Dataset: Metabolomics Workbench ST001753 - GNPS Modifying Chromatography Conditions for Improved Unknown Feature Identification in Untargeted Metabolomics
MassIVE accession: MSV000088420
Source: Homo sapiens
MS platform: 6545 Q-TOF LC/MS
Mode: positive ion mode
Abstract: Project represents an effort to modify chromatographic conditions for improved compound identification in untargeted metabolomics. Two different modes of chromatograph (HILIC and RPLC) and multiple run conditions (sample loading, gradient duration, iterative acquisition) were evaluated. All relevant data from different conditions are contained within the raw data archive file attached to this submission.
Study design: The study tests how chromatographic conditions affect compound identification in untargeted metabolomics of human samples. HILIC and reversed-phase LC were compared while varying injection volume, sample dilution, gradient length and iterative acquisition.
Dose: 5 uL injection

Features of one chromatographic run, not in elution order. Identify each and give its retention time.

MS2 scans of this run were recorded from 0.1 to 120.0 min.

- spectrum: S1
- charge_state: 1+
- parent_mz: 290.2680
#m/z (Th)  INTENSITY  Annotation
43.0550  17  C3H7+
44.0497  8  C2H6N+
56.0505  8  C3H6N+
57.0689  9  C4H9+
58.0655  4  C3H8N+
60.0442  3  C2H6NO+
74.0596  19  C3H8NO+
88.0747  19  C4H10NO+
122.0844  2
182.1850  3
210.2222  3  C14H28N+ (loss of C2H8O3)
230.0759  2
242.2482  37  C15H32NO+ (loss of CH4O2)
248.1498  5
272.2598  5  C16H34NO2+ (loss of H2O)
290.2678  100  C16H36NO3+ precursor
//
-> The ion is C16H36NO3+. Elutes at 14.1 min.

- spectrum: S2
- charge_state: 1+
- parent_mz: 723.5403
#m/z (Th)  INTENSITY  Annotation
86.0963  10  C5H12N+
146.9818  4  C2H5NaO4P+
184.0750  2  C12H10NO+
392.4776  1
397.2764  1
540.4784  10  C36H62NO2+
541.4675  4
664.4650  26  C36H68NNaO6P+ (loss of C3H9N)
665.4653  2  C35H67N2NaO6P+ (loss of C4H10)
723.5407  100  C39H77N2NaO6P+ precursor
//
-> [M+Na]+ of SM 34:2;O2, C39H77N2O6P. Elutes at 10.7 min.

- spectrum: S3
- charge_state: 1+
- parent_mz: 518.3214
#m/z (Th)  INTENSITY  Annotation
60.0802  5  C3H10N+
86.0975  6
97.1034  7
104.1067  50  C5H14NO+
146.9809  24  C2H5NaO4P+
151.0967  8  C6H15O4+
184.0719  100
459.2466  57  C21H41NaO7P+ (loss of C3H9N)
518.3195  66  C24H50NNaO7P+ precursor
//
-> The ion is C24H50NNaO7P+. Elutes at 11.2 min.

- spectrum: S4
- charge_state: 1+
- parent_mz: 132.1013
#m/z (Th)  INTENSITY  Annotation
41.0387  6  C3H5+ (loss of C3H9NO2)
42.0348  36  C2H4N+ (loss of C4H10O2)
43.0551  8  C3H7+ (loss of C3H7NO2)
44.0500  18  C2H6N+ (loss of C4H8O2)
45.0339  50  C2H5O+ (loss of C4H9NO)
68.0488  5  C4H6N+ (loss of C2H8O2)
70.0650  100  C4H8N+ (loss of C2H6O2)
84.0803  4  C5H10N+ (loss of CH4O2)
88.0759  29  C4H10NO+ (loss of C2H4O)
114.0905  5  C6H12NO+ (loss of H2O)
132.1010  31  C6H14NO2+ precursor
//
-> Tentative: 4-(2-Hydroxyethyl)morpholine (C6H13NO2, [M+H]+), OCCN1CCOCC1, or a close isomer. Elutes at 10.6 min.

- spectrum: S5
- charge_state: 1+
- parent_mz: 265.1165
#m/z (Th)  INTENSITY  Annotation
59.0595  24  C2H7N2+
83.0595  4  C4H7N2+
84.0447  24  C4H6NO+
91.0537  28  C7H7+ benzyl/tropylium
97.0625  6
124.0869  21
125.0811  9
129.0642  30
130.0494  100  C5H8NO3+
147.0754  23  C5H11N2O3+
148.0826  9
165.1117  45
166.0988  36  C10H14O2+•
206.1350  8
207.1234  24  C12H17NO2+•
//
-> C13H16N2O4, seen as [M+H]+; assigned to Phenylacetylglutamine, NC(=O)CCC(NC(=O)Cc1ccccc1)C(=O)O. Elutes at 13.5 min.
Structure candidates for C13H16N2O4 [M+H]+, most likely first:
95% Phenylacetylglutamine, NC(=O)CCC(NC(=O)Cc1ccccc1)C(=O)O
5% not listed

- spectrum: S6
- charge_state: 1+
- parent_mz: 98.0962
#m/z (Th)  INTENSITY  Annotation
42.0332  6  C2H4N+ (loss of C4H8)
44.0500  44  C2H6N+ (loss of C4H6)
55.0541  20  C4H7+ (loss of C2H5N)
57.0569  21
58.0664  21
68.0505  100  C4H6N+ (loss of C2H6)
70.0654  38  C4H8N+ (loss of C2H4)
72.0810  26  C4H10N+ (loss of C2H2)
83.0728  23
98.0985  36
//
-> The ion is C6H12N+. Elutes at 15.3 min.
Structure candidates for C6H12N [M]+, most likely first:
28% 1-methyl-1-azoniabicyclo[3.1.0]hexane, C[N+]12CCCC1C2
13% 5,5-dimethyl-5-azoniabicyclo[2.1.0]pentane, C[N+]1(C)C2CCC21
4% cyclobutylidene(dimethyl)azanium, C[N+](C)=C1CCC1
55% not listed

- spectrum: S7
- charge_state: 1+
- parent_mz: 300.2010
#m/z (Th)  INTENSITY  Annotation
45.0341  73  C2H5O+
58.0640  21
89.0598  100  C4H9O2+
110.1003  8
130.0738  16
133.0864  27  C6H13O3+
137.0963  6  C9H13O+
177.1135  7
229.1602  9
239.1500  9  C10H23O6+ (loss of C2H7NO)
283.1711  7
//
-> The ion is C12H30NO7+. Elutes at 13.1 min.

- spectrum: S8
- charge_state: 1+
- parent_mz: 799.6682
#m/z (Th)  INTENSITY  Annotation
184.0724  100  C5H15NO4P+
799.6672  42  C46H92N2O6P+ precursor
//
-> [M+H]+ of SM 41:2;O2, C46H91N2O6P. Elutes at 9.6 min.

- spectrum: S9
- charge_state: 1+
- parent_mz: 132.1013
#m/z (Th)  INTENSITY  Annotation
45.0344  62  C2H5O+ (loss of C4H9NO)
58.0650  57  C3H8N+ (loss of C3H6O2)
59.0731  68
70.0644  100  C4H8N+ (loss of C2H6O2)
86.0732  26
86.0942  36
88.0758  42  C4H10NO+ (loss of C2H4O)
132.1008  66  C6H14NO2+ precursor
//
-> The ion is C6H14NO2+. Elutes at 14.2 min.

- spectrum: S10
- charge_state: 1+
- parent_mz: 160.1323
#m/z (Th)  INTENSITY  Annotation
43.0181  11  C2H3O+
55.0545  100  C4H7+
59.0497  17  C3H7O+
60.0809  66  C3H10N+
83.0491  37  C5H7O+ (loss of C3H11NO)
101.0595  68  C5H9O2+ (loss of C3H9N)
160.1328  18  C8H18NO2+ precursor
//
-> The ion is C8H18NO2+. Elutes at 11.9 min.

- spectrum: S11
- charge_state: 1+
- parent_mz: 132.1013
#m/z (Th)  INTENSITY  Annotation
42.0347  13
44.0503  9  C2H6N+ (loss of C4H8O2)
45.0337  30  C2H5O+ (loss of C4H9NO)
58.0661  100  C3H8N+ (loss of C3H6O2)
59.0734  43
69.0342  8  C4H5O+ (loss of C2H9NO)
70.0642  8  C4H8N+ (loss of C2H6O2)
72.0813  10  C4H10N+ (loss of C2H4O2)
88.0747  5  C4H10NO+ (loss of C2H4O)
132.1024  29  C6H14NO2+ precursor
//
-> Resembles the [M]+ spectrum of Choline (C[N+](C)(C)CCO, m/z 104.1070); the precursor differs by +CO. 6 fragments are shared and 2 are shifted. Ion formula C6H14NO2+. Treat the relationship as a lead only. Elutes at 14.8 min.

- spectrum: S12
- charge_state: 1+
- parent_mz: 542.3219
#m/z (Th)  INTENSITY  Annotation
60.0809  6  C3H10N+
86.0962  12  C5H12N+
104.1069  100  C5H14NO+
122.9245  11
124.9996  5  C2H6O4P+
184.0726  100  C5H15NO4P+
185.0761  5
206.8846  23
290.8471  11
524.3112  5  C28H47NO6P+ (loss of H2O)
542.3225  76  C28H49NO7P+ precursor
//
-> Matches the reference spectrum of LPC 20:5: C28H48NO7P, ion [M+H]+. The chain is known only by its carbons and double bonds. Elutes at 12.1 min.

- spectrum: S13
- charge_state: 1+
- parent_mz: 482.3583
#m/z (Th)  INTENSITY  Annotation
86.0962  7  C5H12N+
104.1069  100  C5H14NO+
184.0720  11  C5H15NO4P+
482.3593  61  C24H53NO6P+ precursor
//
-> [M+H]+ of LPC O-16:0, C24H52NO6P; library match, given at the level the spectrum supports. Branching and the place of the chain on the backbone are not determined. Elutes at 12.9 min.

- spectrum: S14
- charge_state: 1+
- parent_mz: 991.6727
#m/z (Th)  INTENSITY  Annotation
104.1073  6  C5H14NO+
184.0714  4  C9H12O4+•
478.3256  2
496.3381  25
497.3419  2
599.4376  2
991.6702  100  C48H101N2O14P2+ precursor
//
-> The ion is C48H101N2O14P2+. Elutes at 12.4 min.

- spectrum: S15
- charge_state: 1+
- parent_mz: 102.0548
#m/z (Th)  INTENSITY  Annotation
41.0261  17
42.0345  100  C2H4N+ (loss of C2H4O2)
43.0406  29
43.0538  7  C3H7+ (loss of CHNO2)
46.0653  39  C2H8N+ (loss of C2O2)
56.0494  87  C3H6N+ (loss of CH2O2)
58.0646  55  C3H8N+ (loss of CO2)
74.0572  11
84.0452  18  C4H6NO+ (loss of H2O)
102.0525  47
//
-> Ion C4H8NO2+, likely [M+H]+ of C4H7NO2; structure open. Elutes at 14.9 min.

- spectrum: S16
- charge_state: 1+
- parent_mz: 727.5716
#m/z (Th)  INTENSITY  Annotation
184.0728  100  C5H15NO4P+
668.4886  6
727.5698  44  C41H80N2O6P+ precursor
//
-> Fragments are those of a sphingomyelin. Mass fits SM 36:3;O2, C41H79N2O6P, as [M+H]+. Only the total of carbons and double bonds is known. Elutes at 10.3 min.

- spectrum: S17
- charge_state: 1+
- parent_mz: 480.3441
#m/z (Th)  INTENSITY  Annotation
44.0502  3  C2H6N+
60.0804  2  C3H10N+
86.0966  12  C5H12N+
104.1066  45  C5H14NO+
111.1158  2  C8H15+
125.0000  7  C2H6O4P+
166.0607  4
181.0230  4
184.0737  10  C5H15NO4P+
240.0975  6  C8H19NO5P+
480.3438  100  C24H51NO6P+ precursor
//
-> The ion is C24H51NO6P+. Elutes at 10.6 min.

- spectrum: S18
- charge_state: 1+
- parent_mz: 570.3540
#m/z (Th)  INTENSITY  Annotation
86.0959  4  C5H12N+
89.0597  7
104.1070  82  C5H14NO+
105.1100  4
184.0721  72  C5H15NO4P+
258.1063  3
371.2279  4
552.3381  10
570.3514  100  C30H53NO7P+ precursor
//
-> Lipid: LPC 22:5 (C30H52NO7P, [M+H]+). Double-bond position and branching are not determined. Elutes at 10.9 min.
